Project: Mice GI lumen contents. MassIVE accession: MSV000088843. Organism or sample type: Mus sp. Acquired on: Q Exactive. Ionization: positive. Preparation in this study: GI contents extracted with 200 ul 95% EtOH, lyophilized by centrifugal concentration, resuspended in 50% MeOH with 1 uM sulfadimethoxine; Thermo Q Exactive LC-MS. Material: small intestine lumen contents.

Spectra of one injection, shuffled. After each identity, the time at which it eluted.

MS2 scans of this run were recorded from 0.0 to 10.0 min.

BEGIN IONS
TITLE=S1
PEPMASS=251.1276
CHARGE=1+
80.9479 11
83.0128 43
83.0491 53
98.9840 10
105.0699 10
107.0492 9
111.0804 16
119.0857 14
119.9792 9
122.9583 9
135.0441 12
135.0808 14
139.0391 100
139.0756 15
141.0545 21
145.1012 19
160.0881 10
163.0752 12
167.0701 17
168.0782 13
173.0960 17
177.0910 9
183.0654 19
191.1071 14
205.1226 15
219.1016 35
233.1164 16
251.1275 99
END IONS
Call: Ion C14H19O4+, likely [M+H]+ of C14H18O4; structure open. (p = 0.84). Retention time: 4.6 min.
Peak formulas, by exact mass: m/z 83.0128 C4H3O2+ | m/z 83.0491 C5H7O+ | m/z 105.0699 C8H9+ | m/z 107.0492 C7H7O+ | m/z 111.0804 C7H11O+ | m/z 119.0857 C9H11+ | m/z 135.0441 C8H7O2+ | m/z 135.0808 C9H11O+ | m/z 139.0391 C7H7O3+ | m/z 139.0756 C8H11O2+ | m/z 141.0545 C7H9O3+ | m/z 145.1012 C11H13+ | m/z 163.0752 C10H11O2+ (loss of C4H8O2) | m/z 167.0701 C9H11O3+ (loss of C5H8O) | m/z 168.0782 C9H12O3+• | m/z 173.0960 C12H13O+ (loss of C2H6O3) | m/z 177.0910 C11H13O2+ (loss of C3H6O2) | m/z 183.0654 C9H11O4+ (loss of C5H8) | m/z 191.1071 C12H15O2+ (loss of C2H4O2) | m/z 205.1226 C13H17O2+ (loss of CH2O2) | m/z 219.1016 C13H15O3+ (loss of CH4O) | m/z 233.1164 C14H17O3+ (loss of H2O) | m/z 251.1275 precursor
Candidates, with the chance of each: CC=C(C)C1OC1(C)c1cc(OC)c(C)c(=O)o1 as [M+H]+ (in silico), p=9% | COc1cc(C(C)(O)C=C(C)C(C)O)oc(=O)c1C as [M+H-H2O]+, p=3% | something else, p=88%

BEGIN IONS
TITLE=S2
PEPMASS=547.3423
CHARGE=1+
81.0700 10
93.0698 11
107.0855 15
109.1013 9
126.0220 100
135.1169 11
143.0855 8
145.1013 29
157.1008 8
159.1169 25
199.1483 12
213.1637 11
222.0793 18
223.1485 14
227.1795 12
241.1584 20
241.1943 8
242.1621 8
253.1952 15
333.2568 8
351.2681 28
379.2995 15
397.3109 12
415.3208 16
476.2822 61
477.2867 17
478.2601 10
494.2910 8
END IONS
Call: Ion C27H51N2O7S+, likely [M+NH4]+ of C27H47NO7S; structure open. (p = 0.86). Retention time: 3.9 min.
Peak formulas, by exact mass: m/z 81.0700 C6H9+ | m/z 93.0698 C7H9+ | m/z 107.0855 C8H11+ | m/z 109.1013 C8H13+ | m/z 126.0220 C2H8NO3S+ | m/z 135.1169 C10H15+ | m/z 143.0855 C11H11+ | m/z 145.1013 C11H13+ | m/z 157.1008 C12H13+ | m/z 159.1169 C12H15+ | m/z 199.1483 C15H19+ | m/z 213.1637 C16H21+ | m/z 222.0793 C8H16NO4S+ | m/z 223.1485 C17H19+ | m/z 227.1795 C17H23+ | m/z 241.1584 C17H21O+ | m/z 241.1943 C18H25+ | m/z 253.1952 C19H25+ | m/z 379.2995 C19H43N2O3S+ | m/z 476.2822 C27H42NO4S+ (loss of H9NO3)
Candidates for C27H47NO7S [M+NH4]+, with the chance of each: CC(CCCC(=O)NCCS(=O)(=O)O)C1CCC2C3C(O)CC4CC(O)CCC4(C)C3CC(O)C12C (in silico), p=12% | something else, p=88%

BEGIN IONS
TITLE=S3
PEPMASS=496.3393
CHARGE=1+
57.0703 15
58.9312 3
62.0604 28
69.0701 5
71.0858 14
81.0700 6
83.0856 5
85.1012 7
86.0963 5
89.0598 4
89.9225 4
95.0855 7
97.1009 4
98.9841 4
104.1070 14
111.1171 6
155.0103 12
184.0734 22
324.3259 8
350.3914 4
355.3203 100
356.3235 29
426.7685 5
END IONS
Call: The ion is C24H51NO7P+. (p = 1.00). Retention time: 6.0 min.
Peak formulas, by exact mass: m/z 57.0703 C4H9+ | m/z 62.0604 C2H8NO+ | m/z 69.0701 C5H9+ | m/z 71.0858 C5H11+ | m/z 81.0700 C6H9+ | m/z 83.0856 C6H11+ | m/z 85.1012 C6H13+ | m/z 86.0963 C5H12N+ | m/z 95.0855 C7H11+ | m/z 98.9841 H4O4P+ | m/z 104.1070 C5H14NO+ | m/z 111.1171 C8H15+ | m/z 155.0103 C3H8O5P+ | m/z 184.0734 C5H15NO4P+ | m/z 324.3259 C21H42NO+ | m/z 355.3203 C22H43O3+

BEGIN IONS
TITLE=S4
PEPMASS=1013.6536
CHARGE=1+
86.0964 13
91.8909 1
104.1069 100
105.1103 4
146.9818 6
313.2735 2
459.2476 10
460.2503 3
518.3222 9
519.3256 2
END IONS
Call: The ion is C48H100N2NaO14P2+. Class: Glycerophospholipids. (p = 0.99). Retention time: 5.3 min.
Peak formulas, by exact mass: m/z 86.0964 C5H12N+ | m/z 104.1069 C5H14NO+ | m/z 146.9818 C2H5NaO4P+ | m/z 518.3222 C24H50NNaO7P+

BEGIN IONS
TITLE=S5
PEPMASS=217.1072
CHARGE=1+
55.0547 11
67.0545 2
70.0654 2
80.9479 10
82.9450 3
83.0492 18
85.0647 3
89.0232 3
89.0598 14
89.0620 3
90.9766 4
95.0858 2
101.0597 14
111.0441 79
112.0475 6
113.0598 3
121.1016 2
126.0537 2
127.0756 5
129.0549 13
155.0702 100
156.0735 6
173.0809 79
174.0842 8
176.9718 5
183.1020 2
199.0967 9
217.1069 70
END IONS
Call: The ion is C10H17O5+. (p = 0.99). Retention time: 2.7 min.
Peak formulas, by exact mass: m/z 55.0547 C4H7+ | m/z 83.0492 C5H7O+ | m/z 89.0598 C4H9O2+ | m/z 101.0597 C5H9O2+ | m/z 111.0441 C6H7O2+ | m/z 127.0756 C7H11O2+ (loss of C3H6O3) | m/z 129.0549 C6H9O3+ (loss of C4H8O2) | m/z 155.0702 C8H11O3+ (loss of C2H6O2) | m/z 173.0809 C8H13O4+ (loss of C2H4O) | m/z 199.0967 C10H15O4+ (loss of H2O) | m/z 217.1069 precursor

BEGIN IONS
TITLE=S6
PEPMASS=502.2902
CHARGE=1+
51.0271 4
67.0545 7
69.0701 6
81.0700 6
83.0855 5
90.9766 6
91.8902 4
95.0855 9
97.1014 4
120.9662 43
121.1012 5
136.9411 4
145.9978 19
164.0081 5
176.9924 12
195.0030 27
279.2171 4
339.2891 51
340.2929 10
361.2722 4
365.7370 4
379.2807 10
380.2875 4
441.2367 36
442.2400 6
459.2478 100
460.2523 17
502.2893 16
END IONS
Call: LPE 18:1, C23H46NO7P, [M+Na]+ (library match). Retention time: 5.4 min.
Peak formulas, by exact mass: m/z 81.0700 C6H9+ | m/z 83.0855 C6H11+ | m/z 95.0855 C7H11+ | m/z 97.1014 C7H13+ | m/z 121.1012 C9H13+ | m/z 145.9978 C2H6NNaO3P+ | m/z 164.0081 C2H8NNaO4P+ | m/z 176.9924 C3H7NaO5P+ | m/z 195.0030 C3H9NaO6P+ | m/z 339.2891 C21H39O3+ | m/z 361.2722 C21H38NaO3+ | m/z 379.2807 C21H40NaO4+ | m/z 441.2367 C21H39NaO6P+ (loss of C2H7NO) | m/z 459.2478 C21H41NaO7P+ (loss of C2H5N) | m/z 502.2893 precursor

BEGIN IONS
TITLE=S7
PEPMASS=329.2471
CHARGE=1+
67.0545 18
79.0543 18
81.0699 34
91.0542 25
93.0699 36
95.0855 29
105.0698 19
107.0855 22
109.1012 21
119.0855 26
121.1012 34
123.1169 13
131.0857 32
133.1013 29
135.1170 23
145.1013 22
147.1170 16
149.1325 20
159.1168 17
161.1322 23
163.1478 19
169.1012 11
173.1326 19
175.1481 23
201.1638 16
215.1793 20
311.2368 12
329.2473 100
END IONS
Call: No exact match. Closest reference: FA 20:4;O ([M+H-H2O]+ 303.2319), shifted by +26.0157 (+C2H2). That gives C22H33O2+. Most simply C2H2 more (two carbons and a double bond), position undetermined. The scaffold is a hypothesis. Retention time: 6.5 min.
Peak formulas, by exact mass: m/z 67.0545 C5H7+ | m/z 79.0543 C6H7+ | m/z 81.0699 C6H9+ | m/z 91.0542 C7H7+ | m/z 93.0699 C7H9+ | m/z 95.0855 C7H11+ | m/z 105.0698 C8H9+ | m/z 107.0855 C8H11+ | m/z 109.1012 C8H13+ | m/z 119.0855 C9H11+ | m/z 121.1012 C9H13+ | m/z 123.1169 C9H15+ | m/z 131.0857 C10H11+ | m/z 133.1013 C10H13+ | m/z 135.1170 C10H15+ | m/z 145.1013 C11H13+ | m/z 147.1170 C11H15+ | m/z 149.1325 C11H17+ | m/z 159.1168 C12H15+ | m/z 161.1322 C12H17+ | m/z 163.1478 C12H19+ | m/z 173.1326 C13H17+ | m/z 175.1481 C13H19+ | m/z 201.1638 C15H21+ | m/z 215.1793 C16H23+ | m/z 311.2368 C22H31O+ (loss of H2O) | m/z 329.2473 precursor

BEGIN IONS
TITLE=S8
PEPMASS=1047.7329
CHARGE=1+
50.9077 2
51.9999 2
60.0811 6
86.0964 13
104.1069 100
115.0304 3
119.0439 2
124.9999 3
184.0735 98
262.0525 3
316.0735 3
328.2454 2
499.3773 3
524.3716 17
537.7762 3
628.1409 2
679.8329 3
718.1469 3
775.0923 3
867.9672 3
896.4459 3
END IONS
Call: The ion is C52H109N2O14P2+. (p = 0.99). Retention time: 5.8 min.
Peak formulas, by exact mass: m/z 60.0811 C3H10N+ | m/z 86.0964 C5H12N+ | m/z 104.1069 C5H14NO+ | m/z 184.0735 C5H15NO4P+

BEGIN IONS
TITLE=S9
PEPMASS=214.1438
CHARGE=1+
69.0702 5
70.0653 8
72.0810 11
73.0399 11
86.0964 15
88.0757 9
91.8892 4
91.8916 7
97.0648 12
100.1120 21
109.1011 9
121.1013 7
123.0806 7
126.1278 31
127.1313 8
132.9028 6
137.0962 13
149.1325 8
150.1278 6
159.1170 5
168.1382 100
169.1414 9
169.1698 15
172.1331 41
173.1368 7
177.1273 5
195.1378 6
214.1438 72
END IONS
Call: Ion C11H20NO3+, likely [M+H]+ of C11H19NO3; structure open. Class: Carboxylic acids and derivatives. (p = 0.90). Retention time: 3.6 min.
Peak formulas, by exact mass: m/z 69.0702 C5H9+ | m/z 70.0653 C4H8N+ | m/z 72.0810 C4H10N+ | m/z 86.0964 C5H12N+ | m/z 88.0757 C4H10NO+ | m/z 97.0648 C6H9O+ | m/z 100.1120 C6H14N+ | m/z 109.1011 C8H13+ | m/z 121.1013 C9H13+ (loss of C2H7NO3) | m/z 123.0806 C8H11O+ (loss of C3H9NO2) | m/z 126.1278 C8H16N+ (loss of C3H4O3) | m/z 137.0962 C9H13O+ (loss of C2H7NO2) | m/z 150.1278 C10H16N+ (loss of CH2O2 + H2O) | m/z 168.1382 C10H18NO+ (loss of CH2O2) | m/z 172.1331 C9H18NO2+ (loss of C2H2O) | m/z 214.1438 precursor
Candidates for C11H19NO3 [M+H]+, with the chance of each: 2-(hex-2-enoylamino)-3-methylbutanoic acid, CCCC=CC(=O)NC(C(=O)O)C(C)C (in silico), p=13% | 4-methyl-2-[[(Z)-4-oxopent-2-en-2-yl]amino]pentanoic acid, CC(=O)C=C(C)NC(CC(C)C)C(=O)O, p=11% | something else, p=76%

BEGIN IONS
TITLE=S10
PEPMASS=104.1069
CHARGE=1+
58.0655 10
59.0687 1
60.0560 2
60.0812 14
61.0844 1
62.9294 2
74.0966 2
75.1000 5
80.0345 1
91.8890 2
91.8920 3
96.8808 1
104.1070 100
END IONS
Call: The ion is C5H14NO+. Class: Organonitrogen compounds. Possibly formed in the source. (p = 1.00). Retention time: 5.1 min.
Peak formulas, by exact mass: m/z 58.0655 C3H8N+ (loss of C2H6O) | m/z 60.0812 C3H10N+ (loss of C2H4O) | m/z 74.0966 C4H12N+ (loss of CH2O) | m/z 104.1070 precursor

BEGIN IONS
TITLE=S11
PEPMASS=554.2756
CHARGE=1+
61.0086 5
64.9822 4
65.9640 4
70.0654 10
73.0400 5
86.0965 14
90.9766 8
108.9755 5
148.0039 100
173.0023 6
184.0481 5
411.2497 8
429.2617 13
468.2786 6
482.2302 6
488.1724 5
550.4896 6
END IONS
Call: Ion C26H45NNaO8S+, likely [M+Na]+ of C26H45NO8S; structure open. (p = 0.94). Retention time: 3.0 min.
Peak formulas, by exact mass: m/z 70.0654 C4H8N+ | m/z 86.0965 C5H12N+ | m/z 173.0023 C8H6NaOS+ | m/z 429.2617 C24H38NaO5+ | m/z 468.2786 C25H42NO5S+ (loss of CH3NaO3)

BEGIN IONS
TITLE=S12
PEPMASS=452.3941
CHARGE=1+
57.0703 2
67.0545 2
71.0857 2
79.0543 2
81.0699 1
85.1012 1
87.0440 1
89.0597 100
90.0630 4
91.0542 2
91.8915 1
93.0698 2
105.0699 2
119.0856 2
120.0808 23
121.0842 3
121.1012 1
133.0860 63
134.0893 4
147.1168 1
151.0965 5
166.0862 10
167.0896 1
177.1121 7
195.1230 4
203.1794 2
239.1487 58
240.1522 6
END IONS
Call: The ion is C24H54NO6+. (p = 0.99). Retention time: 6.6 min.
Peak formulas, by exact mass: m/z 151.0965 C6H15O4+ | m/z 239.1487 C10H23O6+

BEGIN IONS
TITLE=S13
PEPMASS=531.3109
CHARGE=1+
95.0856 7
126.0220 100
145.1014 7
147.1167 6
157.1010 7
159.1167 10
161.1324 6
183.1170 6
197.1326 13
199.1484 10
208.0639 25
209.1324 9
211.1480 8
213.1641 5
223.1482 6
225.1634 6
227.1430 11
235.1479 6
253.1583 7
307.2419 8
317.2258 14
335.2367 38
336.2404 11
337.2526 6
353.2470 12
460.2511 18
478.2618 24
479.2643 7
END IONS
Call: Best ion formula, uncertain: C26H47N2O7S+. (p = 0.67). Retention time: 3.6 min.
Peak formulas, by exact mass: m/z 95.0856 C7H11+ | m/z 126.0220 C2H8NO3S+ | m/z 145.1014 C11H13+ | m/z 147.1167 C11H15+ | m/z 157.1010 C12H13+ | m/z 159.1167 C12H15+ | m/z 161.1324 C12H17+ | m/z 183.1170 C14H15+ | m/z 197.1326 C15H17+ | m/z 199.1484 C15H19+ | m/z 208.0639 C7H14NO4S+ | m/z 211.1480 C16H19+ | m/z 213.1641 C16H21+ | m/z 225.1634 C17H21+ | m/z 227.1430 C16H19O+ | m/z 460.2511 C26H38NO4S+ (loss of H9NO3) | m/z 478.2618 C26H40NO5S+ (loss of 2 H2O + NH3)
Candidates for C26H43NO7S [M+NH4]+, with the chance of each: CC(CCC(=O)NCCS(=O)(=O)O)C1CCC2C3C(=O)C(O)C4CC(O)CCC4(C)C3CCC12C (in silico), p=14% | something else, p=86%

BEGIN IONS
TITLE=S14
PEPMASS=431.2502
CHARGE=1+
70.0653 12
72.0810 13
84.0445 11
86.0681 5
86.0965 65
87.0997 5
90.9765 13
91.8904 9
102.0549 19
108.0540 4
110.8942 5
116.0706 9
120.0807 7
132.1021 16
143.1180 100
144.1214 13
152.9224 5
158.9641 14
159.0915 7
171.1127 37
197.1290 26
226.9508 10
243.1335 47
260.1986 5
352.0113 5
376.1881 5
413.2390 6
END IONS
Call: Ion C19H35N4O7+, likely [M+H]+ of C19H34N4O7; structure open. (p = 0.94). Retention time: 2.8 min.
Peak formulas, by exact mass: m/z 70.0653 C4H8N+ | m/z 72.0810 C4H10N+ | m/z 84.0445 C4H6NO+ | m/z 86.0965 C5H12N+ | m/z 102.0549 C4H8NO2+ | m/z 116.0706 C5H10NO2+ | m/z 120.0807 C8H10N+ | m/z 132.1021 C6H14NO2+ | m/z 143.1180 C7H15N2O+ | m/z 159.0915 C10H11N2+ | m/z 171.1127 C8H15N2O2+ | m/z 197.1290 C10H17N2O2+ | m/z 243.1335 C11H19N2O4+ | m/z 413.2390 C19H33N4O6+ (loss of H2O)

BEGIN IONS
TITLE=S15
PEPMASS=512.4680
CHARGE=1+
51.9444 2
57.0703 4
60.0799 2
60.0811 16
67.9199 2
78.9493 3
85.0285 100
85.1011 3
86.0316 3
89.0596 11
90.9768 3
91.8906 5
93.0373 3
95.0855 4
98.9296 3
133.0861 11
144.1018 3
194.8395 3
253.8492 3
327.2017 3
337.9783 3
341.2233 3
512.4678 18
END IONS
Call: The ion is C31H62NO4+. (p = 0.99). Retention time: 6.9 min.
Peak formulas, by exact mass: m/z 60.0811 C3H10N+ | m/z 85.0285 C4H5O2+ | m/z 512.4678 precursor

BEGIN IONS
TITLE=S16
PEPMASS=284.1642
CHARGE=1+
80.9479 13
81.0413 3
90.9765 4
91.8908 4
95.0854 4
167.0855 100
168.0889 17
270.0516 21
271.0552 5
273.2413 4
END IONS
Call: The ion is C18H22NO2+. (p = 0.95). Retention time: 4.5 min.
Peak formulas, by exact mass: m/z 167.0855 C13H11+
Candidates for C18H18O2 [M+NH4]+, with the chance of each: benzhydryl 3-methylbut-2-enoate, CC(C)=CC(=O)OC(c1ccccc1)c1ccccc1, p=15% | CC=C(C)C(=O)OC(c1ccccc1)c1ccccc1 (in silico), p=4% | something else, p=81%

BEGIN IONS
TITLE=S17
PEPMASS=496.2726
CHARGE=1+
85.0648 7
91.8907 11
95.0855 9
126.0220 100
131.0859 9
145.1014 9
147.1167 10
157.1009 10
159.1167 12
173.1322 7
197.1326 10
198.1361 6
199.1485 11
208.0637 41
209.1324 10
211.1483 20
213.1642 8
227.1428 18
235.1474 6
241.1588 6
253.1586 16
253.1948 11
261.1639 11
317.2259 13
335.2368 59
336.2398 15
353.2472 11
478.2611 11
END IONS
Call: Level 3: C26H43NO7S | [M+H-H2O]+ | CC(CCC(=O)NCCS(=O)(=O)O)C1CCC2C3C(O)CC4CC(=O)CCC4(C)C3CC(O)C12C or isomer. Retention time: 3.8 min.
Peak formulas, by exact mass: m/z 126.0220 C2H8NO3S+ | m/z 145.1014 C11H13+ | m/z 157.1009 C12H13+ | m/z 159.1167 C12H15+ | m/z 197.1326 C15H17+ | m/z 199.1485 C15H19+ | m/z 208.0637 C7H14NO4S+ | m/z 209.1324 C16H17+ | m/z 211.1483 C16H19+ | m/z 227.1428 C16H19O+ | m/z 235.1474 C18H19+ | m/z 241.1588 C17H21O+ | m/z 253.1586 C18H21O+ | m/z 261.1639 C20H21+ | m/z 317.2259 C24H29+ | m/z 335.2368 C24H31O+ | m/z 353.2472 C24H33O2+ | m/z 478.2611 C26H40NO5S+ (loss of H2O)

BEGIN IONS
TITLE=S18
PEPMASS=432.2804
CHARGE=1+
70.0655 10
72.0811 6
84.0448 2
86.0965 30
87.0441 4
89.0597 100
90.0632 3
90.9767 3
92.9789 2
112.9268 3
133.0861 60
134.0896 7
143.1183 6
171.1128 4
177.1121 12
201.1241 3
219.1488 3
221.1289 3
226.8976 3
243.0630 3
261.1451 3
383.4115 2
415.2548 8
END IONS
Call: The ion is C18H42NO10+. Class: Organooxygen compounds. (p = 1.00). Retention time: 2.5 min.
Peak formulas, by exact mass: m/z 87.0441 C4H7O2+ | m/z 89.0597 C4H9O2+ | m/z 133.0861 C6H13O3+ | m/z 177.1121 C8H17O4+ | m/z 415.2548 C18H39O10+ (loss of NH3)
